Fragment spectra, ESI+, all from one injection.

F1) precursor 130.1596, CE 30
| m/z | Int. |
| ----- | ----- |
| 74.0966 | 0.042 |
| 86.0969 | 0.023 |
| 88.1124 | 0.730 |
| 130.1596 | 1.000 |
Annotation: Composition C8H20N+; not identified further. Likely class: Organonitrogen compounds. tR 12.8 min.
Assigned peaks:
- 74.0966: C4H12N+ loss of C4H8
- 88.1124: C5H14N+ loss of C3H6
- 130.1596: C8H20N+ precursor

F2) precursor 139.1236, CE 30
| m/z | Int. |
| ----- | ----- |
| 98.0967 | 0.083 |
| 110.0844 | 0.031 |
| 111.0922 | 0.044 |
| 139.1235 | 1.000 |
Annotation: Composition C8H15N2+; not identified further. tR 12.9 min.
Assigned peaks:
- 98.0967: C6H12N+ loss of C2H3N
- 111.0922: C6H11N2+ loss of C2H4
- 139.1235: C8H15N2+ precursor

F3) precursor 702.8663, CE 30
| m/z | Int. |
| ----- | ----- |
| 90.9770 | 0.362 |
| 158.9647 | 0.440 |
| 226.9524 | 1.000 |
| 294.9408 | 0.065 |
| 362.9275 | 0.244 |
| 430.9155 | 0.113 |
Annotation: Unassigned. tR 12.7 min.

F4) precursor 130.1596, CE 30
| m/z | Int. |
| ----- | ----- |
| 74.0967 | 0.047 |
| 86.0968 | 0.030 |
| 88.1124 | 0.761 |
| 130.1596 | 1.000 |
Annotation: Composition C8H20N+; not identified further. tR 12.7 min.
Assigned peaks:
- 74.0967: C4H12N+ loss of C4H8
- 88.1124: C5H14N+ loss of C3H6
- 130.1596: C8H20N+ precursor

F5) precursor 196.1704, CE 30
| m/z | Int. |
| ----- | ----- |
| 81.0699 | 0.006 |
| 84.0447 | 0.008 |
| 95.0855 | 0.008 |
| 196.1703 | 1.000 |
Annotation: Composition C12H22NO+; not identified further. tR 12.7 min.
Assigned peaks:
- 81.0699: C6H9+
- 84.0447: C4H6NO+
- 95.0855: C7H11+
- 196.1703: C12H22NO+ precursor

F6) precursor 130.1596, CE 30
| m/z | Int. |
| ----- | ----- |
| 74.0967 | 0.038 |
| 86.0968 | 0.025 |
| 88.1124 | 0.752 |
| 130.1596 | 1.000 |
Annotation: Composition C8H20N+; not identified further. Likely class: Organonitrogen compounds. tR 12.8 min.
Assigned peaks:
- 74.0967: C4H12N+ loss of C4H8
- 88.1124: C5H14N+ loss of C3H6
- 130.1596: C8H20N+ precursor

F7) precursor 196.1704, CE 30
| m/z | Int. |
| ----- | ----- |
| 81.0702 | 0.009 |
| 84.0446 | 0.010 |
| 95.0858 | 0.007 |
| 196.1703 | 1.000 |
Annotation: Composition C12H22NO+; not identified further. tR 12.8 min.
Assigned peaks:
- 81.0702: C6H9+
- 84.0446: C4H6NO+
- 95.0858: C7H11+
- 196.1703: C12H22NO+ precursor

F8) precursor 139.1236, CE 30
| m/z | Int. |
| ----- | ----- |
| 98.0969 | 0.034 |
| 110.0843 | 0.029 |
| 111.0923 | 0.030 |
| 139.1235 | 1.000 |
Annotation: Composition C8H15N2+; not identified further. tR 12.8 min.
Assigned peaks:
- 98.0969: C6H12N+ loss of C2H3N
- 111.0923: C6H11N2+ loss of C2H4
- 139.1235: C8H15N2+ precursor

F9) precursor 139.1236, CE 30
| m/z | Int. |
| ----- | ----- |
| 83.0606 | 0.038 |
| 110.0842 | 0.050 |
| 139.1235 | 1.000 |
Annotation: Ion C8H15N2+, likely [M+H]+ of C8H14N2; structure open. tR 12.8 min.
Ranked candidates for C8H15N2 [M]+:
- C4mim, CCCCn1cc[n+](C)c1 18%
- other 82%
Assigned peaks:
- 83.0606: C4H7N2+ loss of C4H8
- 139.1235: C8H15N2+ precursor

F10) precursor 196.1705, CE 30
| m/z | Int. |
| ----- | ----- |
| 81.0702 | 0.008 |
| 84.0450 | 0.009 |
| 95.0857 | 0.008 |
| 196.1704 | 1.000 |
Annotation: Composition C12H22NO+; not identified further. tR 12.8 min.
Assigned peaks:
- 81.0702: C6H9+
- 84.0450: C4H6NO+
- 95.0857: C7H11+
- 196.1704: C12H22NO+ precursor

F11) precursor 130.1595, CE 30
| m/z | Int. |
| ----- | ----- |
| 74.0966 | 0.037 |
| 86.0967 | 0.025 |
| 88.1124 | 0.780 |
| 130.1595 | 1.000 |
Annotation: Composition C8H20N+; not identified further. Likely class: Organonitrogen compounds. tR 12.7 min.
Assigned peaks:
- 74.0966: C4H12N+ loss of C4H8
- 88.1124: C5H14N+ loss of C3H6
- 130.1595: C8H20N+ precursor

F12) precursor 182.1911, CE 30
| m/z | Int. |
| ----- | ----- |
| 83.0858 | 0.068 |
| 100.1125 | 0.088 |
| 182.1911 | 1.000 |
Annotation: Composition C12H24N+; not identified further. tR 12.9 min.
Assigned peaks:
- 83.0858: C6H11+ loss of C6H13N
- 100.1125: C6H14N+ loss of C6H10
- 182.1911: C12H24N+ precursor

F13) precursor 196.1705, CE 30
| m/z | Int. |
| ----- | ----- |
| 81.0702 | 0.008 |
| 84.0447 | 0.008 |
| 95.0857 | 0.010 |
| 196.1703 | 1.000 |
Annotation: Composition C12H22NO+; not identified further. tR 12.8 min.
Assigned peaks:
- 81.0702: C6H9+
- 84.0447: C4H6NO+
- 95.0857: C7H11+
- 196.1703: C12H22NO+ precursor

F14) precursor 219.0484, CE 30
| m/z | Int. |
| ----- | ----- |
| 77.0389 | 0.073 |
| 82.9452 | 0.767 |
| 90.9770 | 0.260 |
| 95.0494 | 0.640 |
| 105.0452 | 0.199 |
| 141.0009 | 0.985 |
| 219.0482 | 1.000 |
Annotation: C12H10O2S, seen as [M+H]+; assigned to Diphenylsulfone, O=S(=O)(c1ccccc1)c1ccccc1. tR 12.7 min.
Ranked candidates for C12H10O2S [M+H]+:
- Diphenylsulfone, O=S(=O)(c1ccccc1)c1ccccc1 91%
- other 9%
Assigned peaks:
- 77.0389: C6H5+ phenyl
- 95.0494: C6H7O+
- 141.0009: C6H5O2S+ (*S(=O)(=O)c1ccccc1)
- 219.0482: C12H11O2S+ precursor

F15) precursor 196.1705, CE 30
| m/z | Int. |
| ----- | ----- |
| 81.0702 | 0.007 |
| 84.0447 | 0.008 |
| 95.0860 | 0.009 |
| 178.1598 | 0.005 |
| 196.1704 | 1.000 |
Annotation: Composition C12H22NO+; not identified further. tR 12.9 min.
Assigned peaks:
- 81.0702: C6H9+
- 84.0447: C4H6NO+
- 95.0860: C7H11+
- 178.1598: C12H20N+ loss of H2O
- 196.1704: C12H22NO+ precursor

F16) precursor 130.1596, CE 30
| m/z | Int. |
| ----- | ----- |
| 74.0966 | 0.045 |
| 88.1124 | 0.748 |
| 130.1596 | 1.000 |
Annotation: Composition C8H20N+; not identified further. Likely class: Organonitrogen compounds. tR 12.9 min.
Assigned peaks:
- 74.0966: C4H12N+ loss of C4H8
- 88.1124: C5H14N+ loss of C3H6
- 130.1596: C8H20N+ precursor

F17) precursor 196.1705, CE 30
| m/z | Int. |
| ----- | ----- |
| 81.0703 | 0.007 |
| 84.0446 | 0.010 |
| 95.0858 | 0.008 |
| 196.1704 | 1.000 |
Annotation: Composition C12H22NO+; not identified further. tR 12.7 min.
Assigned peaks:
- 81.0703: C6H9+
- 84.0446: C4H6NO+
- 95.0858: C7H11+
- 196.1704: C12H22NO+ precursor

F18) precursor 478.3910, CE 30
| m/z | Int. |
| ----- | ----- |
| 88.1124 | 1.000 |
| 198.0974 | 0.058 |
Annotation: Composition C29H52NO4+; not identified further. tR 12.7 min.
Assigned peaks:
- 88.1124: C5H14N+

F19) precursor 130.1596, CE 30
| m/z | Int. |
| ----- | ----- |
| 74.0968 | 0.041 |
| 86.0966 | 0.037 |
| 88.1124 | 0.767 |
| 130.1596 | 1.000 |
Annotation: Composition C8H20N+; not identified further. tR 12.7 min.
Assigned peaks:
- 74.0968: C4H12N+ loss of C4H8
- 86.0966: C5H12N+ loss of C3H8
- 88.1124: C5H14N+ loss of C3H6
- 130.1596: C8H20N+ precursor

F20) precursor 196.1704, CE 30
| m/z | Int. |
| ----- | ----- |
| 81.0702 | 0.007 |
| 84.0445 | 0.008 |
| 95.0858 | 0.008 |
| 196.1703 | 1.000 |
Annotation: Composition C12H22NO+; not identified further. tR 12.7 min.
Assigned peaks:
- 81.0702: C6H9+
- 84.0445: C4H6NO+
- 95.0858: C7H11+
- 196.1703: C12H22NO+ precursor

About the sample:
Source: Homo sapiens
MS platform: Thermo Q Exactive Plus Orbitrap
Method: CSH, positive mode
Material: jejunum lumen supernatant
Time: time point 12
Sample metadata: factor: Time point 12
Data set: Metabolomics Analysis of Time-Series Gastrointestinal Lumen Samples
